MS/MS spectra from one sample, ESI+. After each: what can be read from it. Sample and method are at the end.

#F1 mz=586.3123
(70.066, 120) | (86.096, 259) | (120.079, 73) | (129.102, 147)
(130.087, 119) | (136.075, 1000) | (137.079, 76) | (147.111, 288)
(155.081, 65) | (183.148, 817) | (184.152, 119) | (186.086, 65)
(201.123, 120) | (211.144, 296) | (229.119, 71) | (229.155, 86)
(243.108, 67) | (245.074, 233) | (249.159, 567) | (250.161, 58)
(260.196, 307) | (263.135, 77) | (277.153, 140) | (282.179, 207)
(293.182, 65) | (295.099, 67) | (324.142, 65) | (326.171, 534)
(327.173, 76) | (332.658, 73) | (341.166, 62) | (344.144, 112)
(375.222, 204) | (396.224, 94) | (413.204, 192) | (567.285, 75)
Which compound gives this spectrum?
Not annotated. Elutes at 3.4 min.

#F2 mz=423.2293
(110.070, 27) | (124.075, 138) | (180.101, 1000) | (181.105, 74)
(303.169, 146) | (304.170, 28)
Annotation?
Not annotated. Elutes at 3.5 min.

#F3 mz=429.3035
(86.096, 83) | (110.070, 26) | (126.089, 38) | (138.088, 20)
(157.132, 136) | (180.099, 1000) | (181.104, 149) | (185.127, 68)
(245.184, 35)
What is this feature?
Not annotated. Elutes at 3.7 min.

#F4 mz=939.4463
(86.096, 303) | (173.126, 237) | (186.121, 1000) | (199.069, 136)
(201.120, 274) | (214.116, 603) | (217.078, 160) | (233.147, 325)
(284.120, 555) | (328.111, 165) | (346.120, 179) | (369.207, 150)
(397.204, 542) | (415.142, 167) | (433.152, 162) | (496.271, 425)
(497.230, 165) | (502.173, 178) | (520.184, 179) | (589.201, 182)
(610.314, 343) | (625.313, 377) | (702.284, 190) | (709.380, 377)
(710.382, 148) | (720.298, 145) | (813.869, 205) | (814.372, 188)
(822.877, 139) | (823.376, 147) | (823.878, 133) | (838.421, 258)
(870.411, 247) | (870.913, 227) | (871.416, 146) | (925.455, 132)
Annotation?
Not annotated. Elutes at 3.8 min.

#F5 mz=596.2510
(126.020, 147) | (159.114, 37) | (185.130, 25) | (199.146, 60)
(208.062, 124) | (209.129, 58) | (211.146, 31) | (213.161, 61)
(225.162, 21) | (227.140, 115) | (227.176, 50) | (228.144, 24)
(229.154, 25) | (241.157, 21) | (241.191, 37) | (295.203, 21)
(295.238, 21) | (309.256, 25) | (319.239, 160) <C24H31+> | (320.243, 39)
(337.249, 488) <C24H33O+> | (338.253, 121) | (352.155, 28) | (354.169, 20)
(462.263, 1000) | (463.267, 325) | (464.262, 78) <C25H38NO7+ (loss of CH8O3S2)> | (480.274, 85)
(481.277, 25)
Which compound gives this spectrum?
The ion is C26H46NO10S2+. Class: Steroids and steroid derivatives. Elutes at 3.9 min.

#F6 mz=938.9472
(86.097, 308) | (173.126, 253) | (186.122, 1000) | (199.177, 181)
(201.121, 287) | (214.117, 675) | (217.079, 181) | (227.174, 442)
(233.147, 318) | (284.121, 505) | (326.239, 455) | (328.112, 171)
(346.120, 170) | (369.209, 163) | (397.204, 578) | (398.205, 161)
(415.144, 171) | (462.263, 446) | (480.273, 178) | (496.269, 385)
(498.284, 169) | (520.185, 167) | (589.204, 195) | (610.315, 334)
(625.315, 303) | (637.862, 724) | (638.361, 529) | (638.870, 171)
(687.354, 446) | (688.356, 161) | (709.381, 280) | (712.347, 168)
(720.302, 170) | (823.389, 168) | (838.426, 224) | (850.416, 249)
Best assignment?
Unknown. Elutes at 3.9 min.

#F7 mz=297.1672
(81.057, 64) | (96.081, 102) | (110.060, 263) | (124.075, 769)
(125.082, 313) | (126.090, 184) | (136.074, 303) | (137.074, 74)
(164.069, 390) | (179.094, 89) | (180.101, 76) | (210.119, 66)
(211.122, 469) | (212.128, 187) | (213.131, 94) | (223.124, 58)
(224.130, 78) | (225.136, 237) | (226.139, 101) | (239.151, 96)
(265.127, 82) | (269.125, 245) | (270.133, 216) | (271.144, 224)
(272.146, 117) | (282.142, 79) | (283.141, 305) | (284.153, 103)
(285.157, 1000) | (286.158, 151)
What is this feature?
Unknown. Elutes at 4.1 min.

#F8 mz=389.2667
(95.084, 122) <C7H11+> | (107.085, 78) <C8H11+> | (119.085, 115) <C9H11+> | (131.085, 101) <C10H11+>
(133.100, 125) <C10H13+> | (135.116, 119) <C10H15+> | (143.084, 132) | (145.100, 194) <C11H13+>
(147.115, 139) <C11H15+> | (155.084, 82) | (157.099, 252) | (159.116, 250) <C12H15+>
(169.099, 122) | (171.115, 158) | (173.131, 92) <C13H17+> | (175.110, 89) <C12H15O+>
(183.115, 146) <C14H15+> | (185.131, 156) <C14H17+> | (197.131, 205) <C15H17+ (loss of C9H20O4)> | (199.146, 146) <C15H19+ (loss of C9H18O4)>
(209.131, 105) <C16H17+ (loss of C8H20O4)> | (211.146, 240) <C16H19+ (loss of C8H18O4)> | (213.161, 93) | (223.147, 76)
(225.162, 213) <C17H21+ (loss of C7H16O4)> | (239.178, 82) <C18H23+ (loss of C6H14O4)> | (245.153, 76) <C16H21O2+ (loss of C8H16O2)> | (252.185, 119) <C19H24+•>
(253.190, 91) | (311.200, 117) | (317.224, 94) <C24H29+ (loss of H8O4)> | (335.235, 204) <C24H31O+ (loss of 3 H2O)>
(341.247, 117) | (353.246, 1000) <C24H33O2+ (loss of 2 H2O)> | (354.249, 233) | (371.256, 376) <C24H35O3+ (loss of H2O)>
Identity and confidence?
C24H40O6, seen as [M+H-2H2O]+. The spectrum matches 3alpha,6beta,7beta,12alpha-Tetrahydroxy-5beta-cholan-24-oic Acid, CC(CCC(=O)O)C1CCC2C3C(O)C(O)C4CC(O)CCC4(C)C3CC(O)C12C (MSI level 2). Could also be 1beta-Hydroxycholic acid (CC(CCC(=O)O)C1CCC2C3C(O)CC4CC(O)CC(O)C4(C)C3CC(O)C12C). Elutes at 4.2 min.

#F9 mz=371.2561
(119.085, 108) <C9H11+> | (121.099, 66) | (131.084, 94) | (133.098, 124)
(143.083, 150) | (145.100, 142) <C11H13+> | (147.115, 120) <C11H15+> | (157.100, 242) <C12H13+>
(159.115, 214) <C12H15+> | (169.100, 88) <C13H13+> | (171.115, 158) <C13H15+> | (173.131, 82) <C13H17+ (loss of C11H18O3)>
(183.116, 158) <C14H15+ (loss of C10H20O3)> | (185.131, 108) <C14H17+ (loss of C10H18O3)> | (187.149, 80) | (197.131, 265) <C15H17+ (loss of C9H18O3)>
(199.146, 144) <C15H19+ (loss of C9H16O3)> | (210.134, 71) | (211.146, 268) <C16H19+ (loss of C8H16O3)> | (215.141, 77) <C15H19O+ (loss of C9H16O2)>
(223.147, 107) <C17H19+ (loss of C7H16O3)> | (225.163, 163) <C17H21+ (loss of C7H14O3)> | (237.162, 86) <C18H21+ (loss of C6H14O3)> | (239.178, 110) <C18H23+ (loss of C6H12O3)>
(240.186, 83) | (252.184, 101) | (253.194, 68) <C19H25+ (loss of C5H10O3)> | (259.169, 94) <C17H23O2+ (loss of C7H12O)>
(273.184, 68) <C18H25O2+ (loss of C6H10O)> | (299.198, 86) <C20H27O2+ (loss of C4H8O)> | (311.201, 119) <C21H27O2+ (loss of C3H8O)> | (335.232, 150)
(341.246, 180) <C23H33O2+ (loss of CH2O)> | (353.246, 1000) <C24H33O2+ (loss of H2O)> | (354.248, 184) | (371.255, 255) <C24H35O3+ (precursor)>
What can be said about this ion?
The ion is C24H35O3+. Class: Steroids and steroid derivatives. Elutes at 4.2 min.

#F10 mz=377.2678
(105.069, 58) <C8H9+> | (107.084, 59) <C8H11+> | (119.086, 56) <C9H11+> | (121.100, 64) <C9H13+>
(131.083, 68) | (133.100, 114) <C10H13+> | (135.117, 67) | (145.100, 126)
(147.114, 138) | (157.100, 55) <C12H13+> | (159.115, 182) | (160.118, 42)
(161.131, 121) <C12H17+> | (171.116, 147) <C13H15+> | (173.133, 107) | (185.131, 61) <C14H17+ (loss of C9H20O4)>
(187.147, 61) <C14H19+ (loss of C9H18O4)> | (197.129, 49) | (199.148, 127) <C15H19+ (loss of C8H18O4)> | (201.160, 46)
(213.161, 156) | (214.166, 39) | (231.135, 68) | (233.152, 61) <C15H21O2+ (loss of C8H16O2)>
(254.199, 39) | (259.167, 60) <C17H23O2+ (loss of C6H14O2)> | (279.209, 48) <C21H27+ (loss of C2H10O4)> | (281.225, 170) <C21H29+ (loss of C2H8O4)>
(295.242, 59) | (299.200, 46) | (305.224, 66) <C23H29+ (loss of H8O4)> | (313.252, 43)
(323.234, 160) <C23H31O+ (loss of 3 H2O)> | (341.245, 1000) <C23H33O2+ (loss of 2 H2O)> | (342.250, 214) | (359.255, 106) <C23H35O3+ (loss of H2O)>
What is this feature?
Level 2: C23H38O5 | [M+H-H2O]+ | CC(CC(=O)O)C1CCC2C3C(O)CC4CC(O)CCC4(C)C3CC(O)C12C. Elutes at 4.3 min.

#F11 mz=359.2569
(93.069, 80) | (95.085, 83) | (105.070, 142) <C8H9+> | (107.085, 192) <C8H11+>
(109.100, 100) | (119.084, 213) <C9H11+> | (121.099, 211) | (131.086, 143) <C10H11+>
(133.101, 226) <C10H13+> | (135.115, 171) <C10H15+> | (143.084, 89) | (145.100, 311) <C11H13+>
(147.115, 234) <C11H15+> | (149.132, 92) | (157.100, 163) <C12H13+> | (159.115, 411) <C12H15+>
(161.131, 214) | (171.115, 179) <C13H15+ (loss of C10H20O3)> | (173.132, 284) <C13H17+ (loss of C10H18O3)> | (175.147, 81) <C13H19+ (loss of C10H16O3)>
(185.131, 158) <C14H17+ (loss of C9H18O3)> | (187.149, 140) | (197.130, 91) | (199.147, 250) <C15H19+ (loss of C8H16O3)>
(200.148, 77) | (213.162, 260) <C16H21+ (loss of C7H14O3)> | (231.135, 90) | (233.154, 85) <C15H21O2+ (loss of C8H14O)>
(254.201, 102) <C19H26+•> | (259.167, 88) <C17H23O2+ (loss of C6H12O)> | (279.210, 115) <C21H27+ (loss of C2H8O3)> | (281.225, 149) <C21H29+ (loss of C2H6O3)>
(299.200, 118) | (323.239, 121) | (341.246, 1000) <C23H33O2+ (loss of H2O)> | (342.249, 177)
Annotation?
C23H38O5, [M+H-2H2O]+, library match (level 2). SMILES CC(CC(=O)O)C1CCC2C3C(O)CC4CC(O)CCC4(C)C3CC(O)C12C. Elutes at 4.3 min.

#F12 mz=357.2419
(105.070, 192) <C8H9+> | (107.085, 266) <C8H11+> | (119.085, 406) <C9H11+> | (121.100, 322) <C9H13+>
(131.084, 281) | (133.102, 322) | (135.117, 198) <C10H15+> | (143.085, 264) <C11H11+>
(145.100, 686) <C11H13+> | (147.116, 400) <C11H15+> | (157.101, 345) <C12H13+> | (159.116, 708) <C12H15+ (loss of C11H18O3)>
(161.131, 196) | (169.100, 187) <C13H13+ (loss of C10H20O3)> | (171.115, 484) <C13H15+ (loss of C10H18O3)> | (173.131, 322) <C13H17+ (loss of C10H16O3)>
(185.131, 392) <C14H17+ (loss of C9H16O3)> | (187.147, 276) <C14H19+ (loss of C9H14O3)> | (195.116, 330) <C15H15+ (loss of C8H18O3)> | (197.131, 250) <C15H17+ (loss of C8H16O3)>
(199.147, 360) <C15H19+ (loss of C8H14O3)> | (209.134, 180) | (213.126, 359) <C15H17O+ (loss of C8H16O2)> | (213.163, 354) <C16H21+ (loss of C7H12O3)>
(227.141, 216) <C16H19O+ (loss of C7H14O2)> | (229.123, 182) | (277.193, 231) | (279.210, 242)
(321.219, 484) <C23H29O+ (loss of 2 H2O)> | (322.226, 179) | (323.237, 217) | (339.231, 1000) <C23H31O2+ (loss of H2O)>
(340.232, 193) | (341.247, 587) | (355.260, 242) | (357.244, 285) <C23H33O3+ (precursor)>
Best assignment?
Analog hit: 1,3,12-Trihydroxycholan-24-oic acid | CC(CCC(=O)O)C1CCC2C3CCC4CC(O)CC(O)C4(C)C3CC(O)C12C | [M+H-2H2O]+ | delta -16.0313 | -CH4. That gives C23H33O3+. The link is tentative. Elutes at 4.5 min.

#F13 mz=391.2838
(93.070, 59) | (95.085, 61) <C7H11+> | (105.069, 115) <C8H9+> | (107.085, 104) <C8H11+>
(119.085, 113) <C9H11+> | (121.101, 77) <C9H13+> | (131.085, 99) <C10H11+> | (133.100, 171) <C10H13+>
(135.116, 172) <C10H15+> | (145.100, 184) <C11H13+> | (147.115, 274) <C11H15+> | (149.130, 66)
(157.100, 75) <C12H13+> | (159.116, 213) <C12H15+> | (161.132, 233) <C12H17+> | (171.115, 65) <C13H15+>
(173.132, 118) <C13H17+> | (185.132, 91) <C14H17+> | (187.147, 60) <C14H19+> | (193.122, 102) <C12H17O2+ (loss of C12H22O2)>
(199.148, 159) <C15H19+ (loss of C9H20O4)> | (201.162, 64) | (211.148, 88) <C16H19+ (loss of C8H20O4)> | (213.163, 161) <C16H21+ (loss of C8H18O4)>
(227.142, 66) | (227.179, 89) <C17H23+ (loss of C7H16O4)> | (245.153, 99) <C16H21O2+ (loss of C8H18O2)> | (247.169, 74) <C16H23O2+ (loss of C8H16O2)>
(261.185, 63) <C17H25O2+ (loss of C7H14O2)> | (273.183, 99) <C18H25O2+ (loss of C6H14O2)> | (309.257, 135) <C23H33+ (loss of CH6O4)> | (319.241, 69) <C24H31+ (loss of H8O4)>
(337.252, 164) <C24H33O+ (loss of 3 H2O)> | (355.263, 1000) <C24H35O2+ (loss of 2 H2O)> | (356.267, 226) | (373.273, 80)
Which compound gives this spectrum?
Putatively cholic acid (C24H40O5, [M+H-H2O]+): CC(CCC(=O)O)C1CCC2C3C(O)CC4CC(O)CCC4(C)C3CC(O)C12C The isomer 1,3,12-Trihydroxycholan-24-oic acid (CC(CCC(=O)O)C1CCC2C3CCC4CC(O)CC(O)C4(C)C3CC(O)C12C) fits about as well. Class: Lipids and lipid-like molecules / Steroids and steroid derivatives. Elutes at 4.6 min.

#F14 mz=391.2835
(95.086, 75) <C7H11+> | (105.070, 93) <C8H9+> | (107.085, 94) <C8H11+> | (109.100, 90) <C8H13+>
(119.085, 126) <C9H11+> | (121.101, 132) <C9H13+> | (131.085, 99) <C10H11+> | (133.100, 209) <C10H13+>
(135.116, 252) <C10H15+> | (145.100, 187) <C11H13+> | (147.116, 319) <C11H15+> | (149.132, 126) <C11H17+>
(157.100, 73) <C12H13+> | (159.116, 569) <C12H15+> | (161.132, 333) <C12H17+> | (171.116, 80) <C13H15+>
(173.132, 208) <C13H17+> | (175.147, 122) <C13H19+> | (177.126, 118) <C12H17O+> | (181.121, 75) <C11H17O2+>
(185.131, 132) <C14H17+> | (187.147, 89) <C14H19+> | (193.121, 102) <C12H17O2+ (loss of C12H22O2)> | (195.137, 132) <C12H19O2+ (loss of C12H20O2)>
(199.147, 188) <C15H19+ (loss of C9H20O4)> | (207.138, 83) <C13H19O2+ (loss of C11H20O2)> | (213.162, 186) <C16H21+ (loss of C8H18O4)> | (215.178, 78) <C16H23+ (loss of C8H16O4)>
(227.178, 90) <C17H23+ (loss of C7H16O4)> | (254.201, 106) <C19H26+•> | (255.209, 83) <C19H27+ (loss of C5H12O4)> | (319.241, 75) <C24H31+ (loss of H8O4)>
(337.253, 183) <C24H33O+ (loss of 3 H2O)> | (355.262, 1000) <C24H35O2+ (loss of 2 H2O)> | (356.266, 236) | (373.273, 77) <C24H37O3+ (loss of H2O)>
Which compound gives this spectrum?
C24H39O4+; most likely C24H38O4 as [M+H]+. No structure assigned. Elutes at 4.8 min.
Structure candidates, most likely first: 0.16 CC(CCC(=O)O)C1CCC2C3CC(=O)C4CC(O)CCC4(C)C3CCC12C as [M+H]+; 0.06 3beta,7beta-Dihydroxychol-5-en-24-oic Acid, CC(CCC(=O)O)C1CCC2C3C(O)C=C4CC(O)CCC4(C)C3CCC12C as [M+H]+; 0.04 Muricholic acid, CC(CCC(=O)O)C1CCC2C3C(O)C(O)C4CC(O)CCC4(C)C3CCC12C as [M+H-H2O]+; 0.04 12alpha-hydroxy-3-oxo-5beta-cholan-24-oate, CC(CCC(=O)O)C1CCC2C3CCC4CC(=O)CCC4(C)C3CC(O)C12C as [M+H]+; 0.70 something else

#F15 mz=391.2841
(95.085, 71) <C7H11+> | (105.070, 100) <C8H9+> | (107.085, 105) <C8H11+> | (109.101, 112) <C8H13+>
(119.085, 135) <C9H11+> | (121.101, 143) <C9H13+> | (131.084, 106) <C10H11+> | (133.100, 206) <C10H13+>
(135.116, 253) <C10H15+> | (145.100, 188) <C11H13+> | (147.116, 317) <C11H15+> | (149.132, 158) <C11H17+>
(159.116, 530) <C12H15+> | (161.132, 323) <C12H17+> | (171.117, 82) <C13H15+> | (173.131, 233) <C13H17+>
(175.147, 113) <C13H19+> | (177.127, 144) <C12H17O+> | (181.121, 81) <C11H17O2+> | (185.132, 146) <C14H17+>
(187.147, 83) <C14H19+> | (193.122, 82) <C12H17O2+ (loss of C12H22O2)> | (195.137, 149) <C12H19O2+ (loss of C12H20O2)> | (199.147, 188) <C15H19+ (loss of C9H20O4)>
(207.138, 96) <C13H19O2+ (loss of C11H20O2)> | (213.164, 167) <C16H21+ (loss of C8H18O4)> | (215.178, 73) <C16H23+ (loss of C8H16O4)> | (227.179, 85) <C17H23+ (loss of C7H16O4)>
(241.194, 90) <C18H25+ (loss of C6H14O4)> | (254.202, 124) <C19H26+•> | (255.208, 93) | (319.242, 76) <C24H31+ (loss of H8O4)>
(337.252, 160) <C24H33O+ (loss of 3 H2O)> | (355.263, 1000) <C24H35O2+ (loss of 2 H2O)> | (356.266, 227) | (373.274, 86) <C24H37O3+ (loss of H2O)>
What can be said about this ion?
C24H39O4+; most likely C24H38O4 as [M+H]+. No structure assigned. Class: Steroids and steroid derivatives. Elutes at 4.8 min.
Structure candidates, most likely first: 0.16 CC(CCC(=O)O)C1CCC2C3CC(=O)C4CC(O)CCC4(C)C3CCC12C as [M+H]+; 0.06 3beta,7beta-Dihydroxychol-5-en-24-oic Acid, CC(CCC(=O)O)C1CCC2C3C(O)C=C4CC(O)CCC4(C)C3CCC12C as [M+H]+; 0.04 Muricholic acid, CC(CCC(=O)O)C1CCC2C3C(O)C(O)C4CC(O)CCC4(C)C3CCC12C as [M+H-H2O]+; 0.04 12alpha-hydroxy-3-oxo-5beta-cholan-24-oate, CC(CCC(=O)O)C1CCC2C3CCC4CC(=O)CCC4(C)C3CC(O)C12C as [M+H]+; 0.70 something else

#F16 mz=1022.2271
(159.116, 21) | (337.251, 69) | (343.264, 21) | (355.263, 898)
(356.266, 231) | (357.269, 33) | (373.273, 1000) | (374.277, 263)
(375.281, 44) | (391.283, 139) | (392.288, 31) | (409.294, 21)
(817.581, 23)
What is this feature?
No annotation. Elutes at 4.8 min.

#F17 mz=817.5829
(159.116, 46) <C12H15+> | (161.132, 28) | (313.214, 24) | (319.240, 21)
(337.252, 109) <C24H33O+> | (338.255, 28) | (343.263, 32) | (353.248, 43) <C24H33O2+>
(355.263, 1000) <C24H35O2+> | (356.266, 264) | (357.268, 31) | (371.257, 40)
(373.273, 503) <C24H37O3+> | (374.276, 145) | (375.280, 21)
Which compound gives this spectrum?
The ion is C48H81O10+. Class: Steroids and steroid derivatives. Elutes at 4.8 min.
Structure candidates for C24H40O5 [2M+H]+, most likely first: 0.30 cholic acid, CC(CCC(=O)O)C1CCC2C3C(O)CC4CC(O)CCC4(C)C3CC(O)C12C; 0.70 something else

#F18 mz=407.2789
(93.070, 105) | (105.069, 111) <C8H9+> | (107.085, 142) <C8H11+> | (109.100, 167)
(121.100, 118) <C9H13+> | (133.101, 173) <C10H13+> | (143.084, 124) <C11H11+> | (145.101, 338) <C11H13+>
(147.116, 312) <C11H15+> | (157.100, 165) <C12H13+> | (159.116, 225) <C12H15+> | (161.132, 155) <C12H17+>
(171.116, 179) <C13H15+> | (183.117, 120) | (185.131, 165) <C14H17+> | (197.131, 379) <C15H17+>
(199.148, 340) <C15H19+> | (209.129, 103) | (211.146, 158) <C16H19+ (loss of C8H20O5)> | (213.164, 609) <C16H21+ (loss of C8H18O5)>
(215.176, 110) | (225.163, 224) | (227.141, 175) | (231.174, 215) <C16H23O+ (loss of C8H16O4)>
(243.137, 503) | (245.153, 203) <C16H21O2+ (loss of C8H18O3)> | (259.170, 133) <C17H23O2+ (loss of C7H16O3)> | (293.224, 133)
(307.242, 588) <C23H31+ (loss of CH8O5)> | (308.245, 125) | (325.250, 276) <C23H33O+ (loss of CH6O4)> | (335.238, 379)
(353.248, 1000) <C24H33O2+ (loss of 3 H2O)> | (354.251, 247) | (371.256, 427) <C24H35O3+ (loss of 2 H2O)> | (372.260, 117)
Best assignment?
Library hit: 3-alpha-7-beta-12-keto; C24H38O5; [M+H]+; OC1CCC2(C)C(C1)CC(O)C1C2CC(=O)C2(C)C(C(C)CCC(=O)O)CCC12. Elutes at 4.9 min.

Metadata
Source: Mus musculus
Acquired on: impact
Method: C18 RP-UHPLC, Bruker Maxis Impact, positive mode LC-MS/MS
